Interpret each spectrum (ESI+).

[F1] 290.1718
131.0819 100 [C5H11N2O2+ (loss of C7H13NO3)];
86.0965 76 [C5H12N+];
159.0765 76 [C6H11N2O3+ (loss of C6H13NO2)];
132.1023 62 [C6H14NO2+ (loss of C6H10N2O3)];
86.0602 38 [C4H8NO+];
113.0711 38 [C5H9N2O+ (loss of C7H15NO4)];
74.0603 29 [C3H8NO+];
226.0712 24;
70.0654 22 [C4H8N+];
268.8912 19;
272.1607 18 [C12H22N3O4+ (loss of H2O)];
143.1182 15 [C7H15N2O+ (loss of C5H9NO4)];
116.0708 14 [C5H10NO2+ (loss of C7H14N2O3)];
69.0451 12 [C3H5N2+];
250.8803 12;
173.1288 12 [C8H17N2O2+ (loss of C4H7NO3)];
111.0442 10 [C6H7O2+ (loss of C6H17N3O3)];
96.0445 9 [C5H6NO+ (loss of C7H18N2O4)]
Which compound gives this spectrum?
Ion C12H24N3O5+, likely [M+H]+ of C12H23N3O5; structure open. Likely class: Carboxylic acids and derivatives. Estimated probability 0.96. Retention 42 s.
Possible structures for C12H23N3O5 [M+H]+ (probability): Gly-Thr-Leu, CC(C)CC(NC(=O)C(NC(=O)CN)C(C)O)C(=O)O, p=12%; Ser-Ala-Leu, CC(C)CC(NC(=O)C(C)NC(=O)C(N)CO)C(=O)O, p=3%; not listed, p=85%

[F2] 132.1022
86.0965 100 [C5H12N+ (loss of CH2O2)];
72.9374 14;
113.9639 11;
69.0702 9 [C5H9+ (loss of CH5NO2)];
87.0998 6;
90.9477 4;
70.0654 4 [C4H8N+ (loss of C2H6O2)];
132.1022 4 [C6H14NO2+ precursor];
74.0239 4;
88.0394 3;
88.0043 2;
116.0708 2
Identity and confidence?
Ion C6H14NO2+, likely [M+H]+ of C6H13NO2; structure open. Estimated probability 0.97. Retention 63 s.
Possible structures for C6H13NO2 [M+H]+ (probability): Leucine, CC(C)CC(N)C(=O)O, p=22%; Isoleucine, CCC(C)C(N)C(=O)O, p=12%; Norleucine, CCCCC(N)C(=O)O, p=5%; not listed, p=61%

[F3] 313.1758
313.1758 100 [C15H25N2O5+ precursor];
267.1703 23 [C14H23N2O3+ (loss of CH2O2)];
70.0654 17 [C4H8N+];
149.0600 15 [C9H9O2+ (loss of C6H16N2O3)];
250.1075 12 [C13H16NO4+ (loss of C2H9NO)];
169.1335 8 [C9H17N2O+ (loss of C6H8O4)];
116.0709 8 [C5H10NO2+ (loss of C10H15NO3)];
140.0711 7 [C7H10NO2+ (loss of C8H15NO3)];
286.1523 6 [C13H22N2O5+•];
84.0808 6 [C5H10N+];
213.1238 5 [C10H17N2O3+ (loss of C5H8O2)];
269.1124 5;
86.0965 5 [C5H12N+];
72.0811 5 [C4H10N+];
197.1287 5 [C10H17N2O2+ (loss of C5H8O3)];
195.1130 5 [C10H15N2O2+ (loss of C5H10O3)];
167.1178 4 [C9H15N2O+ (loss of C6H10O4)];
101.0598 4 [C5H9O2+]
Which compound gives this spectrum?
Ion C15H25N2O5+, likely [M+H]+ of C15H24N2O5; structure open. Estimated probability 0.95. Retention 44 s.
Possible structures for C15H24N2O5 [M+H]+ (probability): CC(C)(C)OC(=O)N1CCCC1C(=O)N1CCCC1C(=O)O, p=16%; CC(C)C(=O)C(=O)N1CCCC1C(=O)NC(C(=O)O)C(C)C (in silico), p=3%; not listed, p=81%

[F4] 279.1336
136.0761 100 [C8H10NO+ (loss of C6H9NO3)];
116.0708 81 [C5H10NO2+ (loss of C9H9NO2)];
279.1340 53 [C14H19N2O4+ precursor];
188.1075 20;
70.0654 16 [C4H8N+];
72.0811 16 [C4H10N+];
160.1122 14;
104.0529 14;
261.1234 14;
84.0808 13 [C5H10N+ (loss of C9H9NO4)];
252.1229 11;
86.0965 10 [C5H12N+ (loss of C9H7NO4)];
120.0810 10 [C8H10N+ (loss of C6H9NO4)];
130.0865 9;
234.1127 9 [C13H16NO3+ (loss of CH3NO)];
262.1075 9 [C14H16NO4+ (loss of NH3)];
262.1285 8;
85.0285 8 [C4H5O2+ (loss of C10H14N2O2)]
Identity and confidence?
Level 3: C14H18N2O4 | [M+H]+ | tyrosyl-proline or isomer | NC(Cc1ccc(O)cc1)C(=O)N1CCCC1C(=O)O. Retention 47 s.

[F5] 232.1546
86.0965 100 [C5H12N+ (loss of C6H10O4)];
74.0603 23 [C3H8NO+ (loss of C8H14O3)];
72.0810 16 [C4H10N+ (loss of C7H12O4)];
87.0998 11;
69.0702 9 [C5H9+ (loss of C6H13NO4)];
132.1023 7 [C6H14NO2+ (loss of C5H8O2)];
187.1445 4;
215.0003 3;
199.0969 2;
181.0861 2
What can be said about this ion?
Ion formula C11H22NO4+; adduct and structure open. Estimated probability 1.00. Retention 47 s.

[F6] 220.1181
185.0813 100 [C9H13O4+ (loss of H2O + NH3)];
90.0550 87 [C3H8NO2+ (loss of C6H10O3)];
167.0704 42 [C9H11O3+ (loss of 2 H2O + NH3)];
220.1180 31 [C9H18NO5+ precursor];
202.1078 29 [C9H16NO4+ (loss of H2O)];
143.0706 26 [C7H11O3+ (loss of C2H7NO2)];
149.0598 25 [C9H9O2+ (loss of H9NO3)];
121.0650 22 [C8H9O+ (loss of CH9NO4)];
184.0973 22 [C9H14NO3+ (loss of 2 H2O)];
139.0757 18 [C8H11O2+ (loss of CH7NO3)];
125.0600 17 [C7H9O2+ (loss of C2H9NO3)];
176.1073 16;
141.0914 15 [C8H13O2+ (loss of CH5NO3)];
116.0344 13 [C4H6NO3+ (loss of C5H12O2)];
203.0918 13 [C9H15O5+ (loss of NH3)];
86.0965 12 [C5H12N+ (loss of C4H6O5)];
127.0392 12 [C6H7O3+ (loss of C3H11NO2)];
60.0449 10 [C2H6NO+ (loss of C7H12O4)]
What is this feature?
Ion C9H18NO5+, likely [M+H]+ of C9H17NO5; structure open. Estimated probability 0.79. Retention 44 s.
Possible structures for C9H17NO5 [M+H]+ (probability): pantothenic acid, CC(C)(CO)C(O)C(=O)NCCC(=O)O, p=28%; not listed, p=72%

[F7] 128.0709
128.0709 100 [C6H10NO2+ precursor];
82.0653 68 [C5H8N+ (loss of CH2O2)];
81.0700 31;
84.0445 29 [C4H6NO+ (loss of C2H4O)];
55.0547 29 [C4H7+ (loss of C2H3NO2)];
109.0286 24;
110.0602 23 [C6H8NO+ (loss of H2O)];
100.0244 23;
83.0493 22 [C5H7O+ (loss of CH3NO)];
97.0077 18;
84.0809 18 [C5H10N+ (loss of CO2)];
81.0336 18 [C5H5O+ (loss of CH5NO)];
71.0494 15 [C4H7O+ (loss of C2H3NO)];
100.0757 14 [C5H10NO+ (loss of CO)];
111.0442 14 [C6H7O2+ (loss of NH3)];
69.0338 13 [C4H5O+ (loss of C2H5NO)];
105.0034 13;
101.0599 11 [C5H9O2+ (loss of HCN)]
Best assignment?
Ion formula C6H10NO2+; adduct and structure open. Estimated probability 0.99. Retention 67 s.

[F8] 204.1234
141.0913 100 [C8H13O2+ (loss of CH5NO2)];
169.0860 82 [C9H13O3+ (loss of H2O + NH3)];
109.0650 43 [C7H9O+ (loss of C2H9NO3)];
132.1022 40;
81.0700 39 [C6H9+ (loss of C3H9NO4)];
187.0968 35 [C9H15O4+ (loss of NH3)];
127.0756 30 [C7H11O2+ (loss of C2H7NO2)];
160.0393 26;
72.0810 24;
99.0805 20 [C6H11O+ (loss of C3H7NO3)];
151.0755 17 [C9H11O2+ (loss of 2 H2O + NH3)];
123.0807 17 [C8H11O+ (loss of CH7NO3)];
86.0965 17;
108.0444 15;
60.0448 14;
178.0501 13;
142.0946 11;
97.0648 11 [C6H9O+ (loss of C3H9NO3)]
Identity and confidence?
Ion formula C9H18NO4+; adduct and structure open. Estimated probability 1.00. Retention 47 s.

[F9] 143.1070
71.0494 100 [C4H7O+ (loss of C4H8O)];
107.0856 59 [C8H11+ (loss of 2 H2O)];
85.0649 53 [C5H9O+ (loss of C3H6O)];
125.0964 40 [C8H13O+ (loss of H2O)];
97.1013 25 [C7H13+ (loss of CH2O2)];
143.1069 17 [C8H15O2+ precursor];
55.0547 16 [C4H7+ (loss of C4H8O2)];
99.0441 15 [C5H7O2+ (loss of C3H8)];
73.0650 14 [C4H9O+ (loss of C4H6O)];
83.0857 14 [C6H11+ (loss of C2H4O2)];
83.0493 12 [C5H7O+ (loss of C3H8O)];
57.0704 11 [C4H9+ (loss of C4H6O2)];
69.0338 10 [C4H5O+ (loss of C4H10O)];
84.9598 10;
85.0285 7 [C4H5O2+ (loss of C4H10)];
81.0700 7 [C6H9+ (loss of C2H6O2)];
69.0702 6 [C5H9+ (loss of C3H6O2)];
97.0649 6 [C6H9O+ (loss of C2H6O)]
Which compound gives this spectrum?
Ion C8H15O2+, likely [M+H]+ of C8H14O2; structure open. Estimated probability 0.88. Retention 51 s.

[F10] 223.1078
120.0810 100 [C8H10N+ phenylalanine immonium];
166.0864 57 [C9H12NO2+ from *NC(Cc1ccccc1)C(=O)O];
177.1025 21 [C10H13N2O+ (loss of CH2O2)];
121.0843 9;
167.0897 6;
108.0445 5;
223.1075 3 [C11H15N2O3+ precursor];
131.0494 2 [C9H7O+ (loss of C2H8N2O2)];
178.1059 2;
149.0600 2 [C9H9O2+ from *C(Cc1ccccc1)C(=O)O]
What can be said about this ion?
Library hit: Glycyl-L-phenylalanine; C11H14N2O3; [M+H]+; NCC(=O)NC(Cc1ccccc1)C(=O)O. No standard was run, so an isomer is possible. Retention 54 s.

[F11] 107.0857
91.0542 100 [C7H7+ (loss of CH4)];
107.0857 90 [C8H11+ precursor];
79.0544 81 [C6H7+ (loss of C2H4)];
105.0700 44;
67.0546 8 [C5H7+ (loss of C3H4)];
65.0389 8 [C5H5+ (loss of C3H6)];
92.0576 7;
80.0577 6;
95.0492 5;
80.0496 4;
86.0065 3;
92.0620 2;
97.0077 2
Annotation?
Ion formula C8H11+; adduct and structure open. Possibly formed in the source. Estimated probability 1.00. Retention 54 s.

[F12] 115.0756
69.0702 100 [C5H9+ (loss of CH2O2)];
73.0651 15 [C4H9O+ (loss of C2H2O)];
70.0654 11;
115.0756 7 [C6H11O2+ precursor];
70.0735 6;
97.0649 5 [C6H9O+ (loss of H2O)];
55.0547 4 [C4H7+ (loss of C2H4O2)];
91.0574 2;
67.0546 2 [C5H7+ (loss of CH4O2)]
What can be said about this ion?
[M+H]+ of Gamma-Caprolactone (C6H10O2); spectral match. CCC1CCC(=O)O1. Retention 70 s.

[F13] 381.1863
219.1341 100 [C9H19N2O4+ (loss of C6H10O5)];
173.1287 70 [C8H17N2O2+];
243.1341 69 [C11H19N2O4+ (loss of C4H10O5)];
132.1022 67 [C6H14NO2+];
86.0965 65 [C5H12N+];
197.1290 56 [C10H17N2O2+ (loss of C5H12O7)];
102.0551 56 [C4H8NO2+];
261.1449 50 [C11H21N2O5+ (loss of C4H8O4)];
120.0811 30 [C8H10N+];
297.1444 30 [C14H21N2O5+ (loss of CH8O4)];
60.0448 28 [C2H6NO+];
85.0286 23 [C4H5O2+];
207.1134 21 [C11H15N2O2+ (loss of C4H14O7)];
201.1239 21 [C9H17N2O3+ (loss of C6H12O6)];
84.0446 21 [C4H6NO+];
136.0759 19 [C8H10NO+];
111.0441 18 [C6H7O2+];
127.0392 16 [C6H7O3+]
What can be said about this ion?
Ion C15H29N2O9+, likely [M+H]+ of C15H28N2O9; structure open. Likely class: Carboxylic acids and derivatives. Estimated probability 0.97. Retention 57 s.

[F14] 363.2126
309.1810 100 [C16H25N2O4+ (loss of 3 H2O)];
86.0965 37 [C5H12N+];
150.0915 32 [C9H12NO+];
200.1287 31 [C10H18NO3+ (loss of C6H13NO4)];
164.1071 29 [C10H14NO+ (loss of C6H17NO6)];
188.0710 25 [C11H10NO2+ (loss of C5H21NO5)];
72.0810 24 [C4H10N+];
186.1129 23 [C9H16NO3+ (loss of C7H15NO4)];
310.1844 21;
166.1228 17 [C10H16NO+ (loss of C6H15NO6)];
263.1753 13 [C15H23N2O2+ (loss of CH8O5)];
86.0601 13 [C4H8NO+];
245.1496 12 [C11H21N2O4+ (loss of C5H10O3)];
132.1022 12 [C6H14NO2+];
345.2024 10 [C16H29N2O6+ (loss of H2O)];
187.1082 10 [C8H15N2O3+ (loss of C8H16O4)];
152.1072 9 [C9H14NO+];
231.1706 9 [C11H23N2O3+ (loss of C5H8O4)]
What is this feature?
Ion C16H31N2O7+, likely [M+H]+ of C16H30N2O7; structure open. Estimated probability 0.84. Retention 65 s.

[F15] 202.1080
125.0600 100 [C7H9O2+ (loss of C2H7NO2)];
185.0813 62 [C9H13O4+ (loss of NH3)];
86.0965 51;
167.0704 50 [C9H11O3+ (loss of H2O + NH3)];
109.0650 41 [C7H9O+ (loss of C2H7NO3)];
141.0914 41 [C8H13O2+ (loss of CH3NO2)];
169.0861 37;
156.1020 35 [C8H14NO2+ (loss of CH2O2)];
139.0757 31 [C8H11O2+ (loss of CH5NO2)];
121.0650 27 [C8H9O+ (loss of CH7NO3)];
184.1336 27;
132.1022 24;
81.0700 24 [C6H9+ (loss of C3H7NO4)];
149.0598 23 [C9H9O2+ (loss of 2 H2O + NH3)];
97.0285 22 [C5H5O2+ (loss of C4H11NO2)];
127.0756 21 [C7H11O2+ (loss of C2H5NO2)];
113.0962 19 [C7H13O+ (loss of C2H3NO3)];
97.0648 17 [C6H9O+ (loss of C3H7NO3)]
Annotation?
Ion formula C9H16NO4+; adduct and structure open. Estimated probability 0.99. Retention 56 s.

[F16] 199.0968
155.0704 100 [C8H11O3+ (loss of C2H4O)];
135.0807 90 [C9H11O+ (loss of CH2O2 + H2O)];
95.0492 80 [C6H7O+ (loss of C4H8O3)];
87.0554 70;
154.0864 66;
85.0285 62 [C4H5O2+ (loss of C6H10O2)];
93.0699 55 [C7H9+ (loss of C3H6O4)];
128.9510 52;
153.0912 49 [C9H13O2+ (loss of CH2O2)];
140.0473 43 [C7H8O3+•];
131.9746 39;
109.0650 38 [C7H9O+ (loss of C3H6O3)];
107.0856 37 [C8H11+ (loss of C2H4O4)];
139.0757 35 [C8H11O2+ (loss of C2H4O2)];
127.0392 32 [C6H7O3+ (loss of C4H8O)];
99.0442 30 [C5H7O2+ (loss of C5H8O2)];
181.0859 27 [C10H13O3+ (loss of H2O)];
137.0601 26 [C8H9O2+ (loss of C2H6O2)]
What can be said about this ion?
Ion C10H15O4+; neutral C10H14O4, RDBE 4; structure open. Retention 65 s.

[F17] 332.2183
86.0965 100 [C5H12N+];
185.1653 52 [C10H21N2O+ (loss of C5H9NO4)];
72.0811 35 [C4H10N+];
213.1601 17 [C11H21N2O2+ (loss of C4H9NO3)];
84.0809 15 [C5H10N+];
149.0599 10 [C9H9O2+ (loss of C6H21N3O3)];
215.1392 9 [C10H19N2O3+ (loss of C5H11NO2)];
129.1026 7 [C6H13N2O+];
197.1291 6 [C10H17N2O2+ (loss of C5H13NO3)];
186.1687 6;
87.0999 6;
90.0550 5 [C3H8NO2+];
201.0878 4 [C8H13N2O4+ (loss of C7H17NO)];
157.0608 4;
243.1342 4;
84.0445 3;
201.1237 3;
157.1336 3
What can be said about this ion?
Ion C15H30N3O5+, likely [M+H]+ of C15H29N3O5; structure open. Estimated probability 0.97. Retention 40 s.
Possible structures for C15H29N3O5 [M+H]+ (probability): Leu-Val-Thr, CC(C)CC(N)C(=O)NC(C(=O)NC(C(=O)O)C(C)O)C(C)C, p=9%; Ile-Val-Thr, CCC(C)C(N)C(=O)NC(C(=O)NC(C(=O)O)C(C)O)C(C)C, p=3%; not listed, p=88%

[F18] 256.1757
89.0598 100 [C4H9O2+ from *CCOCCO];
133.0863 65 [C6H13O3+ from *CCOCCOCCO];
239.1490 59 [C10H23O6+ (loss of NH3)];
177.1125 8 [C8H17O4+ from *CCOCCOCCOCCO];
240.1511 7;
151.0967 6 [C6H15O4+ from *OCCOCCOCCO];
167.0857 5;
134.0895 4;
90.0631 4;
195.1233 3;
84.0809 3;
87.0442 2
Annotation?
[M+NH4]+ of C10H22O6: pentaethylene glycol, OCCOCCOCCOCCOCCO. Estimated probability 0.90. Retention 54 s.
Possible structures for C10H22O6 [M+NH4]+ (probability): pentaethylene glycol, OCCOCCOCCOCCOCCO, p=90%; not listed, p=10%

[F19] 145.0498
99.0441 100 [C5H7O2+ (loss of CH2O2)];
71.0494 36 [C4H7O+ (loss of C2H2O3)];
127.0393 27 [C6H7O3+ (loss of H2O)];
100.1122 22;
85.0285 20 [C4H5O2+ (loss of C2H4O2)];
145.0499 17 [C6H9O4+ precursor];
118.0653 16;
81.0337 14 [C5H5O+ (loss of CH2O2 + H2O)];
122.0195 13;
108.0890 12;
72.0528 10;
98.0601 10;
84.9598 10;
126.0998 9;
86.0682 8;
85.0649 7;
98.0965 7;
121.9664 7
Which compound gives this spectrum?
Ion formula C6H9O4+; adduct and structure open. Estimated probability 1.00. Retention 66 s.

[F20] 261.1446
86.0965 100 [C5H12N+ (loss of C6H9NO5)];
132.1022 78 [C6H14NO2+ (loss of C5H7NO3)];
197.1290 69 [C10H17N2O2+ (loss of CH2O2 + H2O)];
84.0445 47 [C4H6NO+ (loss of C7H15NO4)];
101.0710 42 [C4H9N2O+ (loss of C7H12O4)];
243.1341 36 [C11H19N2O4+ (loss of H2O)];
129.0661 29 [C5H9N2O2+ (loss of C6H12O3)];
102.0550 10 [C4H8NO2+ (loss of C7H13NO3)];
214.1077 9 [C10H16NO4+ (loss of CH5NO)];
130.0502 9 [C5H8NO3+ (loss of C6H13NO2)];
87.0999 9;
198.1325 8;
133.1055 8;
85.0649 7 [C5H9O+ (loss of C6H12N2O4)];
81.0337 7 [C5H5O+ (loss of C6H16N2O4)];
84.0809 6 [C5H10N+ (loss of C6H11NO5)];
233.0921 6;
244.1380 5
What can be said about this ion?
Ion C11H21N2O5+, likely [M+H]+ of C11H20N2O5; structure open. Estimated probability 0.98. Retention 45 s.
Possible structures for C11H20N2O5 [M+H]+ (probability): Glu-Leu, CC(C)CC(NC(=O)C(N)CCC(=O)O)C(=O)O, p=19%; glutamylisoleucine, CCC(C)C(NC(=O)C(N)CCC(=O)O)C(=O)O, p=10%; not listed, p=71%

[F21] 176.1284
141.0914 100 [C8H13O2+ (loss of H2O + NH3)];
97.0649 78 [C6H9O+ (loss of C2H9NO2)];
99.0805 12 [C6H11O+ (loss of C2H7NO2)];
81.0700 10 [C6H9+ (loss of C2H9NO3)];
142.0946 8;
123.0806 8 [C8H11O+ (loss of 2 H2O + NH3)];
95.0855 6 [C7H11+ (loss of CH7NO3)];
98.0682 5;
159.1015 5 [C8H15O3+ (loss of NH3)];
128.9510 4;
125.0028 3;
172.9525 2;
106.9920 2
Annotation?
Ion C8H18NO3+, likely [M+NH4]+ of C8H14O3; structure open. Estimated probability 0.96. Retention 64 s.
Possible structures for C8H14O3 [M+NH4]+ (probability): 5-ethyl-5-[(1R)-1-hydroxyethyl]oxolan-2-one, CCC1(C(C)O)CCC(=O)O1, p=5%; 4-ethyl-5-oxohexanoic acid, CCC(CCC(=O)O)C(C)=O, p=5%; 6-(1-hydroxyethyl)-5-methyloxan-2-one, CC(O)C1OC(=O)CCC1C, p=4%; not listed, p=86%

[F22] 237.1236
192.0659 100 [C10H10NO3+ (loss of C2H7N)];
175.1233 53 [C11H15N2+ (loss of CH2O3)];
137.1077 48 [C8H13N2+ (loss of C4H4O3)];
148.1124 46 [C10H14N+ (loss of C2H3NO3)];
101.0598 37 [C5H9O2+ (loss of C7H8N2O)];
120.0810 22 [C8H10N+ (loss of C4H7NO3)];
55.0547 21 [C4H7+ (loss of C8H10N2O3)];
193.1341 16 [C11H17N2O+ (loss of CO2)];
237.1233 12 [C12H17N2O3+ precursor];
164.0707 11 [C9H10NO2+ (loss of C3H7NO)];
84.0809 11 [C5H10N+ (loss of C7H7NO3)];
132.0482 10;
158.0965 9 [C11H12N+ (loss of CH5NO3)];
89.0597 8;
72.0811 8 [C4H10N+ (loss of C8H7NO3)];
121.0650 8 [C8H9O+ (loss of C4H8N2O2)];
83.0493 7 [C5H7O+ (loss of C7H10N2O2)];
138.0554 7 [C7H8NO2+ (loss of C5H9NO)]
What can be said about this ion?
Ion formula C12H17N2O3+; adduct and structure open. Estimated probability 0.98. Retention 46 s.
Possible structures for C12H18N2O4 [M+H-H2O]+ (probability): pyrraline, NC(CCCCn1c(C=O)ccc1CO)C(=O)O, p=15%; not listed, p=85%

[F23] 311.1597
311.1601 100 [C15H23N2O5+ precursor];
211.1081 62 [C10H15N2O3+ (loss of C5H8O2)];
118.0864 56 [C5H12NO2+ (loss of C10H11NO3)];
111.0555 49 [C5H7N2O+];
136.0761 44 [C8H10NO+ (loss of C7H13NO4)];
101.0598 41 [C5H9O2+];
195.0657 34 [C10H11O4+ (loss of C5H12N2O)];
169.1336 30 [C9H17N2O+ (loss of C6H6O4)];
70.0654 29 [C4H8N+];
120.0810 19 [C8H10N+ (loss of C7H13NO5)];
125.0964 18 [C8H13O+ (loss of C7H10N2O4)];
197.1291 14 [C10H17N2O2+ (loss of C5H6O3)];
143.1071 14 [C8H15O2+ (loss of C7H8N2O3)];
166.0863 13 [C9H12NO2+ (loss of C6H11NO3)];
116.0709 13 [C5H10NO2+ (loss of C10H13NO3)];
294.1342 11 [C15H20NO5+ (loss of NH3)];
84.0809 10 [C5H10N+];
83.0493 9 [C5H7O+]
Which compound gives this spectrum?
Ion C15H23N2O5+; neutral C15H22N2O5, RDBE 6; structure open. Retention 58 s.

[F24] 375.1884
86.0965 100 [C5H12N+];
102.0551 58 [C4H8NO2+];
216.0981 55 [C8H14N3O4+ (loss of C7H13NO3)];
132.1023 41 [C6H14NO2+];
87.0554 39 [C3H7N2O+];
84.0445 38 [C4H6NO+];
226.0823 37 [C9H12N3O4+ (loss of C6H15NO3)];
244.0930 34 [C9H14N3O5+ (loss of C6H13NO2)];
181.0611 27 [C8H9N2O3+ (loss of C7H18N2O4)];
199.0720 27 [C8H11N2O4+ (loss of C7H16N2O3)];
157.0609 17 [C6H9N2O3+];
72.0811 17 [C4H10N+];
185.0562 14 [C7H9N2O4+ (loss of C8H18N2O3)];
84.0809 14 [C5H10N+];
70.0655 14 [C4H8N+];
294.1455 13 [C14H20N3O4+ (loss of CH7NO3)];
198.0875 13 [C8H12N3O3+ (loss of C7H15NO4)];
116.0707 12 [C5H10NO2+]
Identity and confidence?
Ion C15H27N4O7+, likely [M+H]+ of C15H26N4O7; structure open. Estimated probability 0.99. Retention 55 s.
Possible structures for C15H26N4O7 [M+H]+ (probability): Asn-Glu-Ile, CCC(C)C(NC(=O)C(CCC(=O)O)NC(=O)C(N)CC(N)=O)C(=O)O, p=9%; Asn-Glu-Leu, CC(C)CC(NC(=O)C(CCC(=O)O)NC(=O)C(N)CC(N)=O)C(=O)O, p=6%; not listed, p=85%

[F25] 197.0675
197.0674 100 [C7H9N4O3+ precursor];
140.0458 47 [C5H6N3O2+ (loss of C2H3NO)];
179.1181 9;
85.0285 8 [C4H5O2+ (loss of C3H4N4O)];
158.0560 7 [C5H8N3O3+ (loss of C2HN)];
179.0818 6;
127.0392 4;
145.0497 3;
95.0491 3;
161.0710 3;
141.0491 2;
153.1024 2;
123.0442 2;
152.0707 2;
99.0441 2 [C5H7O2+ (loss of C2H2N4O)];
151.0867 2;
139.0756 2;
149.0711 2
Best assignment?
Ion C7H9N4O3+, likely [M+H]+ of C7H8N4O3; structure open. Estimated probability 0.96. Retention 52 s.
Possible structures for C7H8N4O3 [M+H]+ (probability): 1,7-dimethyluric acid, Cn1c(=O)[nH]c2[nH]c(=O)n(C)c2c1=O, p=21%; 1,9-dimethyluric acid, Cn1c(=O)[nH]c2c([nH]c(=O)n2C)c1=O, p=4%; 1,3-dimethyluric acid, Cn1c(=O)c2[nH]c(=O)[nH]c2n(C)c1=O, p=4%; not listed, p=71%

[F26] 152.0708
152.0708 100 [C8H10NO2+ precursor];
110.0602 95 [C6H8NO+ (loss of C2H2O)];
59.0496 14 [C3H7O+ (loss of C5H3NO)];
111.0635 7;
111.0442 3;
134.0604 2;
128.0196 2
What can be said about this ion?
Ion formula C8H10NO2+; adduct and structure open. Estimated probability 1.00. Retention 43 s.

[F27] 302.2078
86.0965 100 [C5H12N+];
185.1653 47 [C10H21N2O+ (loss of C4H7NO3)];
72.0811 37 [C4H10N+];
132.1023 22 [C6H14NO2+ (loss of C8H14N2O2)];
127.0505 20 [C5H7N2O2+ (loss of C9H21NO2)];
213.1601 16 [C11H21N2O2+ (loss of C3H7NO2)];
186.1687 7;
116.0708 6 [C5H10NO2+ (loss of C9H18N2O2)];
145.0611 6 [C5H9N2O3+ (loss of C9H19NO)];
203.1394 6 [C9H19N2O3+ (loss of C5H9NO)];
84.0809 6 [C5H10N+];
173.0559 5 [C6H9N2O4+ (loss of C8H19N)];
189.1239 5 [C8H17N2O3+ (loss of C6H11NO)];
158.0449 5 [C6H8NO4+ (loss of C8H20N2)];
101.0711 4 [C4H9N2O+];
70.0654 4 [C4H8N+];
87.0999 4;
204.0505 3
What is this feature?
Ion C14H28N3O4+, likely [M+H]+ of C14H27N3O4; structure open. Likely class: Polypeptides. Estimated probability 0.99. Retention 42 s.
Possible structures for C14H27N3O4 [M+H]+ (probability): Ile-Val-Ala, CCC(C)C(N)C(=O)NC(C(=O)NC(C)C(=O)O)C(C)C, p=6%; Val-Ile-Ala, CCC(C)C(NC(=O)C(N)C(C)C)C(=O)NC(C)C(=O)O, p=4%; not listed, p=90%

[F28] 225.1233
207.1131 100 [C11H15N2O2+ (loss of H2O)];
161.1073 40 [C10H13N2+ (loss of CH2O2 + H2O)];
225.1233 21 [C11H17N2O3+ precursor];
208.1166 13;
126.0552 12 [C6H8NO2+ (loss of C5H9NO)];
121.0844 9;
120.0810 6 [C8H10N+ (loss of C3H7NO3)];
101.0598 6 [C5H9O2+ (loss of C6H8N2O)];
55.0547 6 [C4H7+ (loss of C7H10N2O3)];
162.1106 5;
167.0896 5;
124.0760 4 [C7H10NO+ (loss of C4H7NO2)];
208.0972 4;
180.0656 3;
166.0864 3;
83.0493 3;
82.0654 3;
113.9640 2
Identity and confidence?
Ion C11H17N2O3+, likely [M+H]+ of C11H16N2O3; structure open. Estimated probability 0.92. Retention 59 s.

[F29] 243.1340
86.0965 100 [C5H12N+ (loss of C6H7NO4)];
197.1291 56 [C10H17N2O2+ (loss of CH2O2)];
84.0445 50 [C4H6NO+ (loss of C7H13NO3)];
132.1023 47 [C6H14NO2+ (loss of C5H5NO2)];
72.0810 43 [C4H10N+ (loss of C7H9NO4)];
84.0809 32 [C5H10N+ (loss of C6H9NO4)];
129.1025 30 [C6H13N2O+ (loss of C5H6O3)];
170.0561 28;
180.0659 28 [C9H10NO3+ (loss of C2H9NO)];
243.1337 26 [C11H19N2O4+ precursor];
98.0964 23 [C6H12N+ (loss of C5H7NO4)];
70.0654 23 [C4H8N+ (loss of C7H11NO4)];
225.1591 17;
152.0709 14 [C8H10NO2+ (loss of C3H9NO2)];
138.0921 14 [C8H12NO+ (loss of C3H7NO3)];
111.0443 14 [C6H7O2+ (loss of C5H12N2O2)];
129.0660 13 [C5H9N2O2+ (loss of C6H10O2)];
224.1649 13
Best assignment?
Ion formula C11H19N2O4+; adduct and structure open. Estimated probability 1.00. Retention 45 s.

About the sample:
Source: Homo sapiens
Instrument: Q Exactive
Study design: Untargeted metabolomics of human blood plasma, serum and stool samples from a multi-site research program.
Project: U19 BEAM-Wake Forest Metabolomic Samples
Keywords: Serum, Plasma, Fecal
Accession: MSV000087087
